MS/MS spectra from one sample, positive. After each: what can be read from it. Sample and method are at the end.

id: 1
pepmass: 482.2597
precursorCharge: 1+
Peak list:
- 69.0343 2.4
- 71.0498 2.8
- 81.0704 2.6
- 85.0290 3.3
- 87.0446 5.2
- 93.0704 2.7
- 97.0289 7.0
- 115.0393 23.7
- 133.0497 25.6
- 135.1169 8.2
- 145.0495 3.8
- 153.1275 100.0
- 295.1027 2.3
C21H40NO11+; most likely C21H36O11 as [M+NH4]+. No structure assigned. (p = 0.98). Retention time: 4.5 min.
Candidates for C21H36O11 [M+NH4]+, with the chance of each: C=CC1(C)CCC(C(C)(C)OC2OC(COC3OCC(O)(CO)C3O)C(O)C(O)C2O)O1, p=0.13 | CC1(C)C2CCC(O)(COC3OC(COC4OCC(O)(CO)C4O)C(O)C(O)C3O)C1C2, p=0.04 | CC1(C)OC2(C)CCC1CC2OC1OC(COC2OCC(O)(CO)C2O)C(O)C(O)C1O, p=0.04 | Linalool oxide D 3-[apiosyl-(1->6)-glucoside], C=CC1(C)CCC(OC2OC(COC3OCC(O)(CO)C3O)C(O)C(O)C2O)C(C)(C)O1, p=0.04 | something else, p=0.75
Peaks: 87.0446 = C4H7O2+ | 97.0289 = C5H5O2+ | 115.0393 = C5H7O3+ | 133.0497 = C5H9O4+ | 135.1169 = C10H15+ | 153.1275 = C10H17O+

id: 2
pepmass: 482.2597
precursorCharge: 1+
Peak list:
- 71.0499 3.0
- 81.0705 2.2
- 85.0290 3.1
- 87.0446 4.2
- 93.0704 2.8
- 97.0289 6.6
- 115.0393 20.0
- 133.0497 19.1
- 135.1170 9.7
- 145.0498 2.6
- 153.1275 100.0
C21H40NO11+; most likely C21H36O11 as [M+NH4]+. No structure assigned. (p = 0.98). Retention time: 4.5 min.
Candidates for C21H36O11 [M+NH4]+, with the chance of each: C=CC1(C)CCC(C(C)(C)OC2OC(COC3OCC(O)(CO)C3O)C(O)C(O)C2O)O1, p=0.13 | CC1(C)C2CCC(O)(COC3OC(COC4OCC(O)(CO)C4O)C(O)C(O)C3O)C1C2, p=0.04 | CC1(C)OC2(C)CCC1CC2OC1OC(COC2OCC(O)(CO)C2O)C(O)C(O)C1O, p=0.04 | Linalool oxide D 3-[apiosyl-(1->6)-glucoside], C=CC1(C)CCC(OC2OC(COC3OCC(O)(CO)C3O)C(O)C(O)C2O)C(C)(C)O1, p=0.04 | something else, p=0.75
Peaks: 87.0446 = C4H7O2+ | 97.0289 = C5H5O2+ | 115.0393 = C5H7O3+ | 133.0497 = C5H9O4+ | 135.1170 = C10H15+ | 153.1275 = C10H17O+

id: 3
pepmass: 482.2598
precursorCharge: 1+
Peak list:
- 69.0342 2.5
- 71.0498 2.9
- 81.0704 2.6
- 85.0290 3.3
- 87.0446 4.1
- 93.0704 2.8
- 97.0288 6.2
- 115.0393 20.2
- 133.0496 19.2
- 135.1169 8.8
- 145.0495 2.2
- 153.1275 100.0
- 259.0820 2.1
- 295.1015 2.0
C21H40NO11+; most likely C21H36O11 as [M+NH4]+. No structure assigned. (p = 0.98). Retention time: 4.6 min.
Candidates for C21H36O11 [M+NH4]+, with the chance of each: C=CC1(C)CCC(C(C)(C)OC2OC(COC3OCC(O)(CO)C3O)C(O)C(O)C2O)O1, p=0.13 | CC1(C)C2CCC(O)(COC3OC(COC4OCC(O)(CO)C4O)C(O)C(O)C3O)C1C2, p=0.04 | CC1(C)OC2(C)CCC1CC2OC1OC(COC2OCC(O)(CO)C2O)C(O)C(O)C1O, p=0.04 | Linalool oxide D 3-[apiosyl-(1->6)-glucoside], C=CC1(C)CCC(OC2OC(COC3OCC(O)(CO)C3O)C(O)C(O)C2O)C(C)(C)O1, p=0.04 | something else, p=0.75
Peaks: 87.0446 = C4H7O2+ | 97.0288 = C5H5O2+ | 115.0393 = C5H7O3+ | 133.0496 = C5H9O4+ | 135.1169 = C10H15+ | 153.1275 = C10H17O+

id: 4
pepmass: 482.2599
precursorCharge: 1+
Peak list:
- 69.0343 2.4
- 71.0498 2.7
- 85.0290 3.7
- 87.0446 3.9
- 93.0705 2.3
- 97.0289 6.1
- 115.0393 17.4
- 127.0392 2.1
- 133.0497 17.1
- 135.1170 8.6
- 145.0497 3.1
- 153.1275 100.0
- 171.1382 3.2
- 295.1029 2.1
C21H40NO11+; most likely C21H36O11 as [M+NH4]+. No structure assigned. (p = 0.98). Retention time: 4.6 min.
Candidates for C21H36O11 [M+NH4]+, with the chance of each: C=CC1(C)CCC(C(C)(C)OC2OC(COC3OCC(O)(CO)C3O)C(O)C(O)C2O)O1, p=0.13 | CC1(C)C2CCC(O)(COC3OC(COC4OCC(O)(CO)C4O)C(O)C(O)C3O)C1C2, p=0.04 | CC1(C)OC2(C)CCC1CC2OC1OC(COC2OCC(O)(CO)C2O)C(O)C(O)C1O, p=0.04 | Linalool oxide D 3-[apiosyl-(1->6)-glucoside], C=CC1(C)CCC(OC2OC(COC3OCC(O)(CO)C3O)C(O)C(O)C2O)C(C)(C)O1, p=0.04 | something else, p=0.75
Peaks: 97.0289 = C5H5O2+ | 115.0393 = C5H7O3+ | 133.0497 = C5H9O4+ | 135.1170 = C10H15+ | 153.1275 = C10H17O+

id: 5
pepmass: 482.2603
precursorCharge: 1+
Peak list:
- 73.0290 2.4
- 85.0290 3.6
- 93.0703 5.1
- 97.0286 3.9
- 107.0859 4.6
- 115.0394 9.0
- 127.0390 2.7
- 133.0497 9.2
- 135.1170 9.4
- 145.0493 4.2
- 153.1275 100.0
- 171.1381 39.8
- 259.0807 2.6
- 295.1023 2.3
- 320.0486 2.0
C21H40NO11+; most likely C21H36O11 as [M+NH4]+. No structure assigned. Likely class: Prenol lipids. (p = 0.95). Retention time: 4.6 min.
Peaks: 93.0703 = C7H9+ | 107.0859 = C8H11+ | 115.0394 = C5H7O3+ | 133.0497 = C5H9O4+ | 135.1170 = C10H15+ | 145.0493 = C6H9O4+ | 153.1275 = C10H17O+ | 171.1381 = C10H19O2+

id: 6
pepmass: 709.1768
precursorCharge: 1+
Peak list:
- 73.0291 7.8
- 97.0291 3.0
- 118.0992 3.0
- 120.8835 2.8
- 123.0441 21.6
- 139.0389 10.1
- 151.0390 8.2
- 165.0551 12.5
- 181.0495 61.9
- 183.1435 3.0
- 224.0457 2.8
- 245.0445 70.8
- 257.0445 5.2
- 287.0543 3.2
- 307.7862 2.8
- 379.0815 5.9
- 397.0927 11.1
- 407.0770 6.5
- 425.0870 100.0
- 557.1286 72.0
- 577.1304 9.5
C35H33O16+; most likely C35H32O16 as [M+H]+. No structure assigned. Likely class: Flavonoids. (p = 0.95). Retention time: 4.7 min.
Peaks: 73.0291 = C3H5O2+ | 123.0441 = C7H7O2+ | 139.0389 = C7H7O3+ | 151.0390 = C8H7O3+ | 165.0551 = C9H9O3+ | 181.0495 = C9H9O4+ | 245.0445 = C13H9O5+ | 257.0445 = C14H9O5+ | 379.0815 = C21H15O7+ | 397.0927 = C21H17O8+ | 407.0770 = C22H15O8+ | 425.0870 = C22H17O9+ | 557.1286 = C27H25O13+

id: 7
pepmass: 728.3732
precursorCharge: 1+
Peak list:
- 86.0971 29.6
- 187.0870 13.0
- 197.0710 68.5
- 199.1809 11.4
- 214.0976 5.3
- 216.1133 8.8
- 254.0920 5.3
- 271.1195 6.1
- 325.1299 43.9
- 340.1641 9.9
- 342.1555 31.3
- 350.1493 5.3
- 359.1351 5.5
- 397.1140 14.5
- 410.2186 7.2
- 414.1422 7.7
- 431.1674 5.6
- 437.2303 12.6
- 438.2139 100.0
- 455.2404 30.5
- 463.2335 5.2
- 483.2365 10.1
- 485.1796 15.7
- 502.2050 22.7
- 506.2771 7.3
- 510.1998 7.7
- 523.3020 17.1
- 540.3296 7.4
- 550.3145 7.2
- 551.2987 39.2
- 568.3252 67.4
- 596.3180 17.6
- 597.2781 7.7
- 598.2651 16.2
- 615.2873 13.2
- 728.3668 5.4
Unassigned. Retention time: 4.7 min.

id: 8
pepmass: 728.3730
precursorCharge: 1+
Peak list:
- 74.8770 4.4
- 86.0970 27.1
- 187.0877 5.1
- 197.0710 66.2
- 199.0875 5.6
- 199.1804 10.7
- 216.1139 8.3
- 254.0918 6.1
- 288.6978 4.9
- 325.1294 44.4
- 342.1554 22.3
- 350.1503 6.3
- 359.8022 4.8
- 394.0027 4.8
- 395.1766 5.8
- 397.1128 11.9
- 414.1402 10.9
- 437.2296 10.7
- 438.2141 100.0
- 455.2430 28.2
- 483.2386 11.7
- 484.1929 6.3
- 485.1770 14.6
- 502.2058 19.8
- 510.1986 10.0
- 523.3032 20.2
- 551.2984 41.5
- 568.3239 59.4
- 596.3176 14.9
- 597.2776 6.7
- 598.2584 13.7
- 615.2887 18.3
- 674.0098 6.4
Formula C40H47F2N7O4 ([M+H]+), rings plus double bonds: 20. No structure assigned. Retention time: 4.7 min.
Peaks: 86.0970 = C5H12N+ | 197.0710 = C12H9N2O+ | 199.1804 = C11H23N2O+ | 254.0918 = C14H12N3O2+ | 342.1554 = C17H20N5O3+ | 438.2141 = C23H28N5O4+ | 502.2058 = C28H26F2N5O2+ | 510.1986 = C31H26F2N3O2+ | 598.2584 = C32H33FN7O4+

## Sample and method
Organism or sample type: Betula papyrifera
Acquired on: Orbitrap Fusion
Study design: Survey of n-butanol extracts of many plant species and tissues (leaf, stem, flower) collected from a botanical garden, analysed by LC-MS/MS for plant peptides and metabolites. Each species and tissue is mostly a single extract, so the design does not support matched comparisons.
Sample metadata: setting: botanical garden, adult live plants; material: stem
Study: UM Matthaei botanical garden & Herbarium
Tags: Plant peptides
